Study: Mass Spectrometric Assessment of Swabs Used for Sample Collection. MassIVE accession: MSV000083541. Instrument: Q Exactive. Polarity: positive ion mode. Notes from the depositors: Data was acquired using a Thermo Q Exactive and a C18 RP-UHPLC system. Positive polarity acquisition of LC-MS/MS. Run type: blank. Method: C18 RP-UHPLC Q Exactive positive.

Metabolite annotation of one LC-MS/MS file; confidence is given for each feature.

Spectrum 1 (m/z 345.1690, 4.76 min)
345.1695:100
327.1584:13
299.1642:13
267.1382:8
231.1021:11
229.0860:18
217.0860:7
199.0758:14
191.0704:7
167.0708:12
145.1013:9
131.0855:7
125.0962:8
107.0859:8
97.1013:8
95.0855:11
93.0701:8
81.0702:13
Ion formula C20H25O5+; adduct and structure open.
Peak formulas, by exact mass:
  345.1695 C20H25O5+ precursor
  327.1584 C20H23O4+ (loss of H2O)
  299.1642 C19H23O3+ (loss of CH2O2)
  267.1382 C18H19O2+ (loss of C2H6O3)
  231.1021 C14H15O3+ (loss of C6H10O2)
  229.0860 C14H13O3+ (loss of C6H12O2)
  217.0860 C13H13O3+ (loss of C7H12O2)
  199.0758 C13H11O2+ (loss of C7H14O3)
  191.0704 C11H11O3+ (loss of C9H14O2)
  167.0708 C9H11O3+ (loss of C11H14O2)
  145.1013 C11H13+
  131.0855 C10H11+
  125.0962 C8H13O+
  107.0859 C8H11+
  97.1013 C7H13+
  95.0855 C7H11+
  93.0701 C7H9+
  81.0702 C6H9+

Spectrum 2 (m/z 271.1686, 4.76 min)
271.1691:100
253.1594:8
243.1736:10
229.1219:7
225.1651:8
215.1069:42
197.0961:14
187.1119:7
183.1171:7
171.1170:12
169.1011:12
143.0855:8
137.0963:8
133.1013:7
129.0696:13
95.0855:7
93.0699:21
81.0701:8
Ion formula C18H23O2+; adduct and structure open.
Peak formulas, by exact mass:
  271.1691 C18H23O2+ precursor
  253.1594 C18H21O+ (loss of H2O)
  243.1736 C17H23O+ (loss of CO)
  229.1219 C15H17O2+ (loss of C3H6)
  215.1069 C14H15O2+ (loss of C4H8)
  197.0961 C14H13O+ (loss of C4H10O)
  187.1119 C13H15O+ (loss of C5H8O)
  183.1171 C14H15+ (loss of C4H8O2)
  171.1170 C13H15+ (loss of C5H8O2)
  169.1011 C13H13+ (loss of C5H10O2)
  143.0855 C11H11+ (loss of C7H12O2)
  137.0963 C9H13O+ (loss of C9H10O)
  133.1013 C10H13+ (loss of C8H10O2)
  129.0696 C10H9+ (loss of C8H14O2)
  95.0855 C7H11+ (loss of C11H12O2)
  93.0699 C7H9+ (loss of C11H14O2)
  81.0701 C6H9+ (loss of C12H14O2)

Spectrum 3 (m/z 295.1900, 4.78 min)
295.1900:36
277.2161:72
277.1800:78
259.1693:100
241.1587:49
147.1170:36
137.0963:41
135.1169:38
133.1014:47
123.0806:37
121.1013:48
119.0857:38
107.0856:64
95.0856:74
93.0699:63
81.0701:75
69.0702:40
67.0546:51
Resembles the [M+H-H2O]+ spectrum of FA 18:2;O3 (m/z 311.2217); the precursor differs by -CH4. (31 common, 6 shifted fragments) That gives C17H27O4+. The formula is firmer than the structure.
Peak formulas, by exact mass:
  295.1900 C17H27O4+ precursor
  277.1800 C17H25O3+ (loss of H2O)
  259.1693 C17H23O2+ (loss of 2 H2O)
  241.1587 C17H21O+ (loss of 3 H2O)
  147.1170 C11H15+ (loss of C6H12O4)
  137.0963 C9H13O+ (loss of C8H14O3)
  135.1169 C10H15+ (loss of C7H12O4)
  133.1014 C10H13+ (loss of C7H14O4)
  123.0806 C8H11O+ (loss of C9H16O3)
  121.1013 C9H13+ (loss of C8H14O4)
  119.0857 C9H11+ (loss of C8H16O4)
  107.0856 C8H11+ (loss of C9H16O4)
  95.0856 C7H11+
  93.0699 C7H9+
  81.0701 C6H9+
  69.0702 C5H9+
  67.0546 C5H7+

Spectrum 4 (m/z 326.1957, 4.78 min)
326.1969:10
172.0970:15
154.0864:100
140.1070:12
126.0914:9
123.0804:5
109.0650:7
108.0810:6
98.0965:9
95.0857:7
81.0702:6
Tentative composition C17H28NO5+.
Peak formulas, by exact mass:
  326.1969 C17H28NO5+ precursor
  172.0970 C8H14NO3+ (loss of C9H14O2)
  154.0864 C8H12NO2+ (loss of C9H16O3)
  140.1070 C8H14NO+ (loss of C9H14O4)
  126.0914 C7H12NO+
  123.0804 C8H11O+
  109.0650 C7H9O+
  108.0810 C7H10N+
  98.0965 C6H12N+
  95.0857 C7H11+
  81.0702 C6H9+

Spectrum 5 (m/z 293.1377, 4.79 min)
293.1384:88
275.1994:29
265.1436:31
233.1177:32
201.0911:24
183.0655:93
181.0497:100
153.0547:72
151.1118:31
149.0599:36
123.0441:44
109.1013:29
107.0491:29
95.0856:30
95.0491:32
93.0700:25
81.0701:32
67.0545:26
Ion formula C16H21O5+; adduct and structure open.
Peak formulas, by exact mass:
  293.1384 C16H21O5+ precursor
  265.1436 C15H21O4+ (loss of CO)
  233.1177 C14H17O3+ (loss of C2H4O2)
  201.0911 C13H13O2+ (loss of C3H8O3)
  183.0655 C9H11O4+ (loss of C7H10O)
  181.0497 C9H9O4+ (loss of C7H12O)
  153.0547 C8H9O3+ (loss of C8H12O2)
  151.1118 C10H15O+ (loss of C6H6O4)
  149.0599 C9H9O2+ (loss of C7H12O3)
  123.0441 C7H7O2+ (loss of C9H14O3)
  109.1013 C8H13+ (loss of C8H8O5)
  107.0491 C7H7O+ (loss of C9H14O4)
  95.0856 C7H11+ (loss of C9H10O5)
  95.0491 C6H7O+ (loss of C10H14O4)
  93.0700 C7H9+
  81.0701 C6H9+
  67.0545 C5H7+

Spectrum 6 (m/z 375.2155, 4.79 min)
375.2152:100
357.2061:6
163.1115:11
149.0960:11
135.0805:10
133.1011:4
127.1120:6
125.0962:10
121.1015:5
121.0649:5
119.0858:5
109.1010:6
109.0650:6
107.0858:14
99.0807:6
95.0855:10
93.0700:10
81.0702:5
Level 4: C22H31O5+.
Peak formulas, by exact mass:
  375.2152 C22H31O5+ precursor
  357.2061 C22H29O4+ (loss of H2O)
  163.1115 C11H15O+
  149.0960 C10H13O+
  135.0805 C9H11O+
  133.1011 C10H13+
  127.1120 C8H15O+
  125.0962 C8H13O+
  121.1015 C9H13+
  121.0649 C8H9O+
  119.0858 C9H11+
  109.1010 C8H13+
  109.0650 C7H9O+
  107.0858 C8H11+
  99.0807 C6H11O+
  95.0855 C7H11+
  93.0700 C7H9+
  81.0702 C6H9+

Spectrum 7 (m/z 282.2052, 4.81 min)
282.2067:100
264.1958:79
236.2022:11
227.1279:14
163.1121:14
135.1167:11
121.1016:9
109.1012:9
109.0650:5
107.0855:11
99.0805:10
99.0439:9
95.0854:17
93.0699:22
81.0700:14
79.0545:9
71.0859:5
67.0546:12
Tentative composition C16H28NO3+.
Peak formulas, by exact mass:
  282.2067 C16H28NO3+ precursor
  264.1958 C16H26NO2+ (loss of H2O)
  163.1121 C11H15O+ (loss of C5H13NO2)
  135.1167 C10H15+ (loss of C6H13NO3)
  121.1016 C9H13+ (loss of C7H15NO3)
  109.1012 C8H13+ (loss of C8H15NO3)
  109.0650 C7H9O+ (loss of C9H19NO2)
  107.0855 C8H11+ (loss of C8H17NO3)
  99.0805 C6H11O+ (loss of C10H17NO2)
  99.0439 C5H7O2+ (loss of C11H21NO)
  95.0854 C7H11+ (loss of C9H17NO3)
  93.0699 C7H9+ (loss of C9H19NO3)
  81.0700 C6H9+
  79.0545 C6H7+
  71.0859 C5H11+
  67.0546 C5H7+

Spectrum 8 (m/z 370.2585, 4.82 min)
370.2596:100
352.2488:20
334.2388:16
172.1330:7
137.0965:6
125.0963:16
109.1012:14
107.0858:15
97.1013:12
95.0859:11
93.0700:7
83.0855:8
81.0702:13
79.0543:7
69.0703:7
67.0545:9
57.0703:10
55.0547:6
Ion formula C20H36NO5+; adduct and structure open.
Peak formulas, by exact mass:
  370.2596 C20H36NO5+ precursor
  352.2488 C20H34NO4+ (loss of H2O)
  334.2388 C20H32NO3+ (loss of 2 H2O)
  172.1330 C9H18NO2+ (loss of C11H18O3)
  137.0965 C9H13O+
  125.0963 C8H13O+
  109.1012 C8H13+
  107.0858 C8H11+
  97.1013 C7H13+
  95.0859 C7H11+
  93.0700 C7H9+
  83.0855 C6H11+
  81.0702 C6H9+
  79.0543 C6H7+
  69.0703 C5H9+
  67.0545 C5H7+
  57.0703 C4H9+
  55.0547 C4H7+

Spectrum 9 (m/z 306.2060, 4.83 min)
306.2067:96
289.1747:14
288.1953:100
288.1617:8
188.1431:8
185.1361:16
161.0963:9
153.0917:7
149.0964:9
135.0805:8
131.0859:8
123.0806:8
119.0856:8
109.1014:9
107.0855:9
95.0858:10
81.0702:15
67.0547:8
Ion formula C18H28NO3+; adduct and structure open.
Peak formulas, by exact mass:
  306.2067 C18H28NO3+ precursor
  288.1953 C18H26NO2+ (loss of H2O)
  188.1431 C13H18N+ (loss of C5H10O3)
  161.0963 C11H13O+ (loss of C7H15NO2)
  153.0917 C9H13O2+ (loss of C9H15NO)
  149.0964 C10H13O+ (loss of C8H15NO2)
  135.0805 C9H11O+ (loss of C9H17NO2)
  131.0859 C10H11+ (loss of C8H17NO3)
  123.0806 C8H11O+ (loss of C10H17NO2)
  119.0856 C9H11+ (loss of C9H17NO3)
  109.1014 C8H13+ (loss of C10H15NO3)
  107.0855 C8H11+ (loss of C10H17NO3)
  95.0858 C7H11+
  81.0702 C6H9+
  67.0547 C5H7+

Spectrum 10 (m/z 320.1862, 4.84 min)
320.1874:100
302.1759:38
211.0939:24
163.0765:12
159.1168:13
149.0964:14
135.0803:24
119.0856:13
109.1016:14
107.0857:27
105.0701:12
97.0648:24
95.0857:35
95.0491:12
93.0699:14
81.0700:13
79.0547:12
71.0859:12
Tentative composition C18H26NO4+.
Peak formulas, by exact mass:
  320.1874 C18H26NO4+ precursor
  302.1759 C18H24NO3+ (loss of H2O)
  163.0765 C10H11O2+ (loss of C8H15NO2)
  159.1168 C12H15+ (loss of C6H11NO4)
  149.0964 C10H13O+ (loss of C8H13NO3)
  135.0803 C9H11O+ (loss of C9H15NO3)
  119.0856 C9H11+
  109.1016 C8H13+
  107.0857 C8H11+
  105.0701 C8H9+
  97.0648 C6H9O+
  95.0857 C7H11+
  95.0491 C6H7O+
  93.0699 C7H9+
  81.0700 C6H9+
  79.0547 C6H7+
  71.0859 C5H11+

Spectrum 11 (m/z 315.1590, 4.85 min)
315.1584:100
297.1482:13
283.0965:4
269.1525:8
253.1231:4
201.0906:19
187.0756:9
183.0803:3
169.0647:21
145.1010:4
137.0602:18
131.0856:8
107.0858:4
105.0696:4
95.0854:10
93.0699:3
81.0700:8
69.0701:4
Ion formula C19H23O4+; adduct and structure open.
Peak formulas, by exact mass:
  315.1584 C19H23O4+ precursor
  297.1482 C19H21O3+ (loss of H2O)
  253.1231 C17H17O2+ (loss of C2H6O2)
  201.0906 C13H13O2+ (loss of C6H10O2)
  187.0756 C12H11O2+ (loss of C7H12O2)
  183.0803 C13H11O+ (loss of C6H12O3)
  169.0647 C12H9O+ (loss of C7H14O3)
  145.1010 C11H13+ (loss of C8H10O4)
  137.0602 C8H9O2+ (loss of C11H14O2)
  131.0856 C10H11+ (loss of C9H12O4)
  107.0858 C8H11+
  105.0696 C8H9+
  95.0854 C7H11+
  93.0699 C7H9+
  81.0700 C6H9+
  69.0701 C5H9+

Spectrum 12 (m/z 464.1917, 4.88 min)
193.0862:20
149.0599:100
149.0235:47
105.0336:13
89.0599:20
Ion C23H30NO9+, likely [M+NH4]+ of C23H26O9; structure open. Likely class: Benzene and substituted derivatives.
Chance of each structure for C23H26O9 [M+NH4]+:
  O=C(OCCOCCOC(=O)c1ccccc1C(=O)OCCOCCO)c1ccccc1 (in silico): 23%
  none of these: 77%
Peak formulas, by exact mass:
  193.0862 C11H13O3+
  149.0599 C9H9O2+
  149.0235 C8H5O3+
  105.0336 C7H5O+
  89.0599 C4H9O2+

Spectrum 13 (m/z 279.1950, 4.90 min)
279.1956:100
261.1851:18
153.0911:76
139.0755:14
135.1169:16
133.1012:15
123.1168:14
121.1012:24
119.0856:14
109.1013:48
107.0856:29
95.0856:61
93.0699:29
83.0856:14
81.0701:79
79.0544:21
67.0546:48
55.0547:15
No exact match. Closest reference: FA 18:4 ([M+H]+ 277.2162), shifted by +1.9793 (+O -CH2). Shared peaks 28, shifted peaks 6. Likely C17H26O3, observed as [M+H]+. The scaffold is a hypothesis.
Peak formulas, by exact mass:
  279.1956 C17H27O3+ precursor
  261.1851 C17H25O2+ (loss of H2O)
  153.0911 C9H13O2+ (loss of C8H14O)
  139.0755 C8H11O2+ (loss of C9H16O)
  135.1169 C10H15+ (loss of C7H12O3)
  133.1012 C10H13+ (loss of C7H14O3)
  123.1168 C9H15+ (loss of C8H12O3)
  121.1012 C9H13+ (loss of C8H14O3)
  119.0856 C9H11+ (loss of C8H16O3)
  109.1013 C8H13+ (loss of C9H14O3)
  107.0856 C8H11+ (loss of C9H16O3)
  95.0856 C7H11+ (loss of C10H16O3)
  93.0699 C7H9+ (loss of C10H18O3)
  83.0856 C6H11+ (loss of C11H16O3)
  81.0701 C6H9+ (loss of C11H18O3)
  79.0544 C6H7+
  67.0546 C5H7+
  55.0547 C4H7+

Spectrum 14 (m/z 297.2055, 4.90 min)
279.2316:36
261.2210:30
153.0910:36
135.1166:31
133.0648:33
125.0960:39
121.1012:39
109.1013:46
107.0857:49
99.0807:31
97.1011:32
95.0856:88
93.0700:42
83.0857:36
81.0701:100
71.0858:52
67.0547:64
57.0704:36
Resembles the [M+H]+ spectrum of FA 18:3;O (m/z 295.2268); the precursor differs by +O -CH2. 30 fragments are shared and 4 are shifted. Ion C17H29O4+, neutral C17H28O4. The scaffold is a hypothesis.
Peak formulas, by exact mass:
  153.0910 C9H13O2+ (loss of C8H16O2)
  135.1166 C10H15+ (loss of C7H14O4)
  133.0648 C9H9O+ (loss of C8H20O3)
  125.0960 C8H13O+ (loss of C9H16O3)
  121.1012 C9H13+ (loss of C8H16O4)
  109.1013 C8H13+ (loss of C9H16O4)
  107.0857 C8H11+ (loss of C9H18O4)
  99.0807 C6H11O+ (loss of C11H18O3)
  97.1011 C7H13+
  95.0856 C7H11+
  93.0700 C7H9+
  83.0857 C6H11+
  81.0701 C6H9+
  71.0858 C5H11+
  67.0547 C5H7+
  57.0704 C4H9+

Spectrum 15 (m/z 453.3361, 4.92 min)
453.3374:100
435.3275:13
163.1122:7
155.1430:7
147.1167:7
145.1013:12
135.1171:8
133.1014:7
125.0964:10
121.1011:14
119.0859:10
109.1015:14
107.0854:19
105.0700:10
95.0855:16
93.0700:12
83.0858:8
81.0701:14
Formula only (level 4): ion C30H45O3+; adduct uncertain.
Peak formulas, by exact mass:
  453.3374 C30H45O3+ precursor
  435.3275 C30H43O2+ (loss of H2O)
  163.1122 C11H15O+
  155.1430 C10H19O+
  147.1167 C11H15+
  145.1013 C11H13+
  135.1171 C10H15+
  133.1014 C10H13+
  125.0964 C8H13O+
  121.1011 C9H13+
  119.0859 C9H11+
  109.1015 C8H13+
  107.0854 C8H11+
  105.0700 C8H9+
  95.0855 C7H11+
  93.0700 C7H9+
  83.0858 C6H11+
  81.0701 C6H9+

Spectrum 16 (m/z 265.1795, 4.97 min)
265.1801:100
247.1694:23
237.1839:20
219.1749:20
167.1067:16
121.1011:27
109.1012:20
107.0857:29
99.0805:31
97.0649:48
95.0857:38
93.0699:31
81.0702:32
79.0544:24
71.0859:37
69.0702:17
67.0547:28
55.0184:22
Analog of FA 18:3;O; mass difference -30.0470, -C2H6. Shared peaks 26, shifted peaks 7. That gives C16H24O3 ([M+H]+). Treat the relationship as a lead only.
Peak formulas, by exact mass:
  265.1801 C16H25O3+ precursor
  247.1694 C16H23O2+ (loss of H2O)
  121.1011 C9H13+ (loss of C7H12O3)
  109.1012 C8H13+ (loss of C8H12O3)
  107.0857 C8H11+ (loss of C8H14O3)
  99.0805 C6H11O+ (loss of C10H14O2)
  97.0649 C6H9O+ (loss of C10H16O2)
  95.0857 C7H11+ (loss of C9H14O3)
  93.0699 C7H9+ (loss of C9H16O3)
  81.0702 C6H9+ (loss of C10H16O3)
  79.0544 C6H7+ (loss of C10H18O3)
  71.0859 C5H11+ (loss of C11H14O3)
  69.0702 C5H9+ (loss of C11H16O3)
  67.0547 C5H7+ (loss of C11H18O3)

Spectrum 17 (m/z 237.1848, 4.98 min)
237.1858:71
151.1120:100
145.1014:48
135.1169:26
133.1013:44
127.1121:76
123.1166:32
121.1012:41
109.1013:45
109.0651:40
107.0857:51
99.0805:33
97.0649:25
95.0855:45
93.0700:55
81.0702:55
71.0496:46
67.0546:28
Ion formula C15H25O2+; adduct and structure open.
Peak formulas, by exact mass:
  237.1858 C15H25O2+ precursor
  151.1120 C10H15O+ (loss of C5H10O)
  135.1169 C10H15+ (loss of C5H10O2)
  133.1013 C10H13+ (loss of C5H12O2)
  127.1121 C8H15O+ (loss of C7H10O)
  123.1166 C9H15+ (loss of C6H10O2)
  121.1012 C9H13+ (loss of C6H12O2)
  109.1013 C8H13+ (loss of C7H12O2)
  109.0651 C7H9O+ (loss of C8H16O)
  107.0857 C8H11+ (loss of C7H14O2)
  99.0805 C6H11O+ (loss of C9H14O)
  97.0649 C6H9O+ (loss of C9H16O)
  95.0855 C7H11+ (loss of C8H14O2)
  93.0700 C7H9+ (loss of C8H16O2)
  81.0702 C6H9+ (loss of C9H16O2)
  71.0496 C4H7O+ (loss of C11H18O)
  67.0546 C5H7+ (loss of C10H18O2)

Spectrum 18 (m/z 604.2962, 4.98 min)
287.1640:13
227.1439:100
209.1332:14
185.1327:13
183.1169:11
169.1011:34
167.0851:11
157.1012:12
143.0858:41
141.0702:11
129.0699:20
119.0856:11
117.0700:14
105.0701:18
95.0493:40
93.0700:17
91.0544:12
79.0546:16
Ion C28H46NO13+, likely [M+NH4]+ of C28H42O13; structure open.
Peak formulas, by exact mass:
  287.1640 C18H23O3+
  227.1439 C16H19O+
  209.1332 C16H17+
  185.1327 C14H17+
  183.1169 C14H15+
  169.1011 C13H13+
  167.0851 C13H11+
  157.1012 C12H13+
  143.0858 C11H11+
  141.0702 C11H9+
  129.0699 C10H9+
  119.0856 C9H11+
  117.0700 C9H9+
  105.0701 C8H9+
  95.0493 C6H7O+
  93.0700 C7H9+
  91.0544 C7H7+
  79.0546 C6H7+

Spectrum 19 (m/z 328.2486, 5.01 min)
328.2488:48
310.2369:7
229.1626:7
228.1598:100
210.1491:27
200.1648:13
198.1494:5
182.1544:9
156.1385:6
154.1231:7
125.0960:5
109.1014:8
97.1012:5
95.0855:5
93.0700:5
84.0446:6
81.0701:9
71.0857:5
Ion formula C18H34NO4+; adduct and structure open.
Peak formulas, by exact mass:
  328.2488 C18H34NO4+ precursor
  310.2369 C18H32NO3+ (loss of H2O)
  228.1598 C12H22NO3+ (loss of C6H12O)
  210.1491 C12H20NO2+ (loss of C6H14O2)
  200.1648 C11H22NO2+ (loss of C7H12O2)
  198.1494 C11H20NO2+ (loss of C7H14O2)
  182.1544 C11H20NO+ (loss of C7H14O3)
  156.1385 C9H18NO+ (loss of C9H16O3)
  154.1231 C9H16NO+ (loss of C9H18O3)
  125.0960 C8H13O+
  109.1014 C8H13+
  97.1012 C7H13+
  95.0855 C7H11+
  93.0700 C7H9+
  84.0446 C4H6NO+
  81.0701 C6H9+
  71.0857 C5H11+

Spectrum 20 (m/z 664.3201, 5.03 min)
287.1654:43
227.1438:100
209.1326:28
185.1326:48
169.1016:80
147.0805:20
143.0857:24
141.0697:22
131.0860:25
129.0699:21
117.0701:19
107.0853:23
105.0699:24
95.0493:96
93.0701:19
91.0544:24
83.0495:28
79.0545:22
Ion C30H50NO15+, likely [M+NH4]+ of C30H46O15; structure open.
Peak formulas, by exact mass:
  287.1654 C18H23O3+
  227.1438 C16H19O+
  209.1326 C16H17+
  185.1326 C14H17+
  169.1016 C13H13+
  147.0805 C10H11O+
  143.0857 C11H11+
  141.0697 C11H9+
  131.0860 C10H11+
  129.0699 C10H9+
  117.0701 C9H9+
  107.0853 C8H11+
  105.0699 C8H9+
  95.0493 C6H7O+
  93.0701 C7H9+
  91.0544 C7H7+
  83.0495 C5H7O+
  79.0545 C6H7+

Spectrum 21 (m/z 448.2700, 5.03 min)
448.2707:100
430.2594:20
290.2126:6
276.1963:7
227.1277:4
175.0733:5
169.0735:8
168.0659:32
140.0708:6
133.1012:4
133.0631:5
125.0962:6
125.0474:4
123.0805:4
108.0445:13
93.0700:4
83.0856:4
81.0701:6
C25H38NO6+ fits the precursor and fragments; [M+H]+ of C25H37NO6. Structure not assigned.
Peak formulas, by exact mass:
  448.2707 C25H38NO6+ precursor
  430.2594 C25H36NO5+ (loss of H2O)
  290.2126 C18H28NO2+ (loss of C7H10O4)
  276.1963 C17H26NO2+ (loss of C8H12O4)
  227.1277 C12H19O4+
  169.0735 C8H11NO3+•
  168.0659 C8H10NO3+
  140.0708 C7H10NO2+
  133.1012 C10H13+
  125.0962 C8H13O+
  125.0474 C6H7NO2+•
  123.0805 C8H11O+
  108.0445 C6H6NO+
  93.0700 C7H9+
  83.0856 C6H11+
  81.0701 C6H9+

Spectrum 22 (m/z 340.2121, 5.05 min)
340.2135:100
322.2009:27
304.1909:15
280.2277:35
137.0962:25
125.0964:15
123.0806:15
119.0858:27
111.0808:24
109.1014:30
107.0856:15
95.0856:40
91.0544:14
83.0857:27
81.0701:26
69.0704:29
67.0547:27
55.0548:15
Ion formula C18H30NO5+; adduct and structure open.
Peak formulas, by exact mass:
  340.2135 C18H30NO5+ precursor
  322.2009 C18H28NO4+ (loss of H2O)
  304.1909 C18H26NO3+ (loss of 2 H2O)
  137.0962 C9H13O+
  125.0964 C8H13O+
  123.0806 C8H11O+
  119.0858 C9H11+
  111.0808 C7H11O+
  109.1014 C8H13+
  107.0856 C8H11+
  95.0856 C7H11+
  91.0544 C7H7+
  83.0857 C6H11+
  81.0701 C6H9+
  69.0704 C5H9+
  67.0547 C5H7+
  55.0548 C4H7+

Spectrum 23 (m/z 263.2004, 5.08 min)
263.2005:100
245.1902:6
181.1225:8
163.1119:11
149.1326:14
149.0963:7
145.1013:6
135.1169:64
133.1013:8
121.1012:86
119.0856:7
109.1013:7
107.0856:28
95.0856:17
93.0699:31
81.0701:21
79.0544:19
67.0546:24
Ion formula C17H27O2+; adduct and structure open.
Peak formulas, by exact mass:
  263.2005 C17H27O2+ precursor
  245.1902 C17H25O+ (loss of H2O)
  181.1225 C11H17O2+ (loss of C6H10)
  163.1119 C11H15O+ (loss of C6H12O)
  149.1326 C11H17+ (loss of C6H10O2)
  149.0963 C10H13O+ (loss of C7H14O)
  145.1013 C11H13+ (loss of C6H14O2)
  135.1169 C10H15+ (loss of C7H12O2)
  133.1013 C10H13+ (loss of C7H14O2)
  121.1012 C9H13+ (loss of C8H14O2)
  119.0856 C9H11+ (loss of C8H16O2)
  109.1013 C8H13+ (loss of C9H14O2)
  107.0856 C8H11+ (loss of C9H16O2)
  95.0856 C7H11+ (loss of C10H16O2)
  93.0699 C7H9+ (loss of C10H18O2)
  81.0701 C6H9+ (loss of C11H18O2)
  79.0544 C6H7+ (loss of C11H20O2)
  67.0546 C5H7+ (loss of C12H20O2)

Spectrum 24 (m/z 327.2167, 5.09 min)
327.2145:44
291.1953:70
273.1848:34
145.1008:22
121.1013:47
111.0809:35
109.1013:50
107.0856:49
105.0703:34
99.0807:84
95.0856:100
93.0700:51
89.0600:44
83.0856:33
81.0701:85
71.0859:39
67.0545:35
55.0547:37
Ion C18H31O5+, likely [M+H]+ of C18H30O5; structure open.
Peak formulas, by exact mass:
  327.2145 C18H31O5+ precursor
  291.1953 C18H27O3+ (loss of 2 H2O)
  273.1848 C18H25O2+ (loss of 3 H2O)
  145.1008 C11H13+ (loss of C7H18O5)
  121.1013 C9H13+
  111.0809 C7H11O+
  109.1013 C8H13+
  107.0856 C8H11+
  105.0703 C8H9+
  99.0807 C6H11O+
  95.0856 C7H11+
  93.0700 C7H9+
  83.0856 C6H11+
  81.0701 C6H9+
  71.0859 C5H11+
  67.0545 C5H7+
  55.0547 C4H7+

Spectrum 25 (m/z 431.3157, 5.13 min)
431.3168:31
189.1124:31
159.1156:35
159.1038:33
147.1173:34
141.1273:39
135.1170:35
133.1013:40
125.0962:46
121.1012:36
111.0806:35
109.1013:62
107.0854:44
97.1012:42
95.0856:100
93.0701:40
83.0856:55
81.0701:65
Ion C27H43O4+, likely [M+H]+ of C27H42O4; structure open.
Peak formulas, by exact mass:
  431.3168 C27H43O4+ precursor
  189.1124 C9H17O4+
  147.1173 C11H15+
  141.1273 C9H17O+
  135.1170 C10H15+
  133.1013 C10H13+
  125.0962 C8H13O+
  121.1012 C9H13+
  111.0806 C7H11O+
  109.1013 C8H13+
  107.0854 C8H11+
  97.1012 C7H13+
  95.0856 C7H11+
  93.0701 C7H9+
  83.0856 C6H11+
  81.0701 C6H9+

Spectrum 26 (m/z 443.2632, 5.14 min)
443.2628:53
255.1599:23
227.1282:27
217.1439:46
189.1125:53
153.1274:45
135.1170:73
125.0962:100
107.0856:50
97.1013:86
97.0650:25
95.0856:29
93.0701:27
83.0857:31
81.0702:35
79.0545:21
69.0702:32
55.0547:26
Ion formula C23H39O8+; adduct and structure open.
Peak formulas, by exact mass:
  443.2628 C23H39O8+ precursor
  255.1599 C14H23O4+ (loss of C9H16O4)
  227.1282 C12H19O4+
  217.1439 C11H21O4+
  189.1125 C9H17O4+
  153.1274 C10H17O+
  135.1170 C10H15+
  125.0962 C8H13O+
  107.0856 C8H11+
  97.1013 C7H13+
  97.0650 C6H9O+
  95.0856 C7H11+
  93.0701 C7H9+
  83.0857 C6H11+
  81.0702 C6H9+
  79.0545 C6H7+
  69.0702 C5H9+
  55.0547 C4H7+

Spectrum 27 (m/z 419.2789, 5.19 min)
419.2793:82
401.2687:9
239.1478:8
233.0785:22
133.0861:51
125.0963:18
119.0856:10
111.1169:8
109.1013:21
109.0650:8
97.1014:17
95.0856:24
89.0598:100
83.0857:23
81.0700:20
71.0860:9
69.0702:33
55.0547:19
The ion is best explained as C25H39O5+.
Peak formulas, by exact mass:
  419.2793 C25H39O5+ precursor
  401.2687 C25H37O4+ (loss of H2O)
  125.0963 C8H13O+
  119.0856 C9H11+
  111.1169 C8H15+
  109.1013 C8H13+
  109.0650 C7H9O+
  97.1014 C7H13+
  95.0856 C7H11+
  83.0857 C6H11+
  81.0700 C6H9+
  71.0860 C5H11+
  69.0702 C5H9+
  55.0547 C4H7+

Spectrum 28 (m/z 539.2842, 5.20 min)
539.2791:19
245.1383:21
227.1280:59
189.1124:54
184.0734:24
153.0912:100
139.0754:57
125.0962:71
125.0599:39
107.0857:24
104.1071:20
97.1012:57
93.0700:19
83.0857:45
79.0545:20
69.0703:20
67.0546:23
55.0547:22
Ion formula C28H43O10+; adduct and structure open.
Peak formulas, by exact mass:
  539.2791 C28H43O10+ precursor
  245.1383 C12H21O5+
  227.1280 C12H19O4+
  189.1124 C9H17O4+
  184.0734 C9H12O4+•
  153.0912 C9H13O2+
  139.0754 C8H11O2+
  125.0962 C8H13O+
  125.0599 C7H9O2+
  107.0857 C8H11+
  97.1012 C7H13+
  93.0700 C7H9+
  83.0857 C6H11+
  79.0545 C6H7+
  69.0703 C5H9+
  67.0546 C5H7+
  55.0547 C4H7+

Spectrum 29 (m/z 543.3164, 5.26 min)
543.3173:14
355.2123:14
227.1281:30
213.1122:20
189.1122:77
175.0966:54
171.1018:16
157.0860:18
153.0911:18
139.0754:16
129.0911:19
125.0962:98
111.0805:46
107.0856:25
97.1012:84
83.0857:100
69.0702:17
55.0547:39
Ion formula C28H47O10+; adduct and structure open. Another ion of the same compound would help confirm this.
Peak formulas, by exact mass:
  543.3173 C28H47O10+ precursor
  355.2123 C19H31O6+ (loss of C9H16O4)
  227.1281 C12H19O4+
  213.1122 C11H17O4+
  189.1122 C9H17O4+
  175.0966 C8H15O4+
  171.1018 C9H15O3+
  157.0860 C8H13O3+
  153.0911 C9H13O2+
  139.0754 C8H11O2+
  129.0911 C7H13O2+
  125.0962 C8H13O+
  111.0805 C7H11O+
  107.0856 C8H11+
  97.1012 C7H13+
  83.0857 C6H11+
  69.0702 C5H9+
  55.0547 C4H7+
